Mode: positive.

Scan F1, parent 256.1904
81.070	34	C6H9+
85.065	12	C5H9O+
93.070	80	C7H9+
107.086	12	C8H11+
119.085	51	C9H11+
133.101	39	C10H13+
135.081	17	C9H11O+
135.116	34	C10H15+
149.132	47	C11H17+
159.116	49	C12H15+ (C2H11NO3 lost)
161.095	15	C11H13O+ (C3H13NO2 lost)
161.132	100	C12H17+ (C2H9NO3 lost)
175.148	42	C13H19+ (CH7NO3 lost)
177.127	64	C12H17O+ (C2H9NO2 lost)
185.133	65	C14H17+ (H9NO3 lost)
203.142	63
218.032	20
221.155	12
Likely formula C14H22O3 ([M+NH4]+, ion C14H26NO3+). Confidence 0.96.

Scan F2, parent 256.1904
69.070	85	C5H9+
81.070	55	C6H9+
93.070	65	C7H9+
95.085	40	C7H11+
99.080	42	C6H11O+
105.070	26	C8H9+
107.085	52	C8H11+
119.085	100	C9H11+
123.080	80	C8H11O+
125.096	22	C8H13O+
133.101	28	C10H13+
151.075	25
159.117	42	C12H15+ (C2H11NO3 lost)
161.096	22	C11H13O+ (C3H13NO2 lost)
161.132	93	C12H17+ (C2H9NO3 lost)
175.148	24	C13H19+ (CH7NO3 lost)
185.132	50	C14H17+ (H9NO3 lost)
221.154	25	C14H21O2+ (H2O + NH3 lost)
Likely formula C14H22O3 ([M+NH4]+, ion C14H26NO3+). Confidence 0.92.

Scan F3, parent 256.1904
55.018	12	C3H3O+
55.055	43	C4H7+
67.054	41	C5H7+
69.070	68	C5H9+
79.054	71	C6H7+
81.070	100	C6H9+
91.054	66	C7H7+
93.070	48	C7H9+
95.049	8	C6H7O+
95.086	42	C7H11+
97.065	10	C6H9O+
105.070	58	C8H9+
107.085	15	C8H11+
117.070	11	C9H9+
119.085	39	C9H11+
123.080	58	C8H11O+
133.958	8
221.134	9
Likely formula C14H22O3 ([M+NH4]+, ion C14H26NO3+). Confidence 0.90.

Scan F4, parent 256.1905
69.070	54	C5H9+
81.070	28	C6H9+
97.065	29	C6H9O+
99.081	24	C6H11O+
107.085	19	C8H11+
119.085	33	C9H11+
123.080	45	C8H11O+
125.096	39	C8H13O+
137.096	18	C9H13O+
151.075	39
161.132	52	C12H17+ (C2H9NO3 lost)
175.148	36	C13H19+ (CH7NO3 lost)
185.132	60	C14H17+ (H9NO3 lost)
193.158	21	C13H21O+ (CH5NO2 lost)
203.143	78	C14H19O+ (2 H2O + NH3 lost)
221.153	100	C14H21O2+ (H2O + NH3 lost)
238.180	33	C14H24NO2+ (H2O lost)
239.163	22	C14H23O3+ (NH3 lost)
The ion is C14H26NO3+. Confidence 1.00.

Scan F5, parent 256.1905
69.070	97	C5H9+
79.054	25	C6H7+
81.070	64	C6H9+
83.086	24	C6H11+
91.054	18	C7H7+
93.070	24	C7H9+
95.086	36	C7H11+
97.065	26	C6H9O+
99.080	19	C6H11O+
105.070	39	C8H9+
107.085	22	C8H11+
119.085	41	C9H11+
123.080	100	C8H11O+
125.096	30	C8H13O+
133.101	22	C10H13+
151.075	18
161.132	37	C12H17+ (C2H9NO3 lost)
185.132	26	C14H17+ (H9NO3 lost)
Likely formula C14H22O3 ([M+NH4]+, ion C14H26NO3+). Confidence 0.94.

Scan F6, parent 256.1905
55.018	27	C3H3O+
55.055	37	C4H7+
67.054	41	C5H7+
69.070	84	C5H9+
79.054	58	C6H7+
81.070	100	C6H9+
83.085	13	C6H11+
91.054	39	C7H7+
93.070	31	C7H9+
95.049	12	C6H7O+
95.086	51	C7H11+
97.065	10	C6H9O+
105.070	56	C8H9+
107.086	15	C8H11+
109.065	19	C7H9O+
119.085	38	C9H11+
123.080	73	C8H11O+
133.101	11	C10H13+
Likely formula C14H22O3 ([M+NH4]+, ion C14H26NO3+). Confidence 0.94.

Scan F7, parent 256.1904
69.070	100	C5H9+
81.070	54	C6H9+
93.070	35	C7H9+
95.086	30	C7H11+
97.065	46	C6H9O+
99.080	35	C6H11O+
105.070	44	C8H9+
107.085	42	C8H11+
119.085	64	C9H11+
123.080	92	C8H11O+
125.096	58	C8H13O+
133.101	43	C10H13+
151.075	58
161.132	92	C12H17+ (C2H9NO3 lost)
175.148	56	C13H19+ (CH7NO3 lost)
185.132	84	C14H17+ (H9NO3 lost)
203.143	94	C14H19O+ (2 H2O + NH3 lost)
221.153	77	C14H21O2+ (H2O + NH3 lost)
The ion is C14H26NO3+. Confidence 1.00.

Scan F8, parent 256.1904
55.055	33	C4H7+
57.034	27	C3H5O+
67.054	76	C5H7+
69.070	30	C5H9+
71.049	21	C4H7O+
79.054	81	C6H7+
81.070	59	C6H9+
91.054	100	C7H7+
93.070	71	C7H9+
95.086	28	C7H11+
105.070	75	C8H9+
107.085	37	C8H11+
109.101	19	C8H13+
117.070	19	C9H9+
119.085	62	C9H11+
129.070	16	C10H9+
131.085	21	C10H11+
133.101	22	C10H13+
Likely formula C14H22O3 ([M+NH4]+, ion C14H26NO3+). Confidence 0.92.
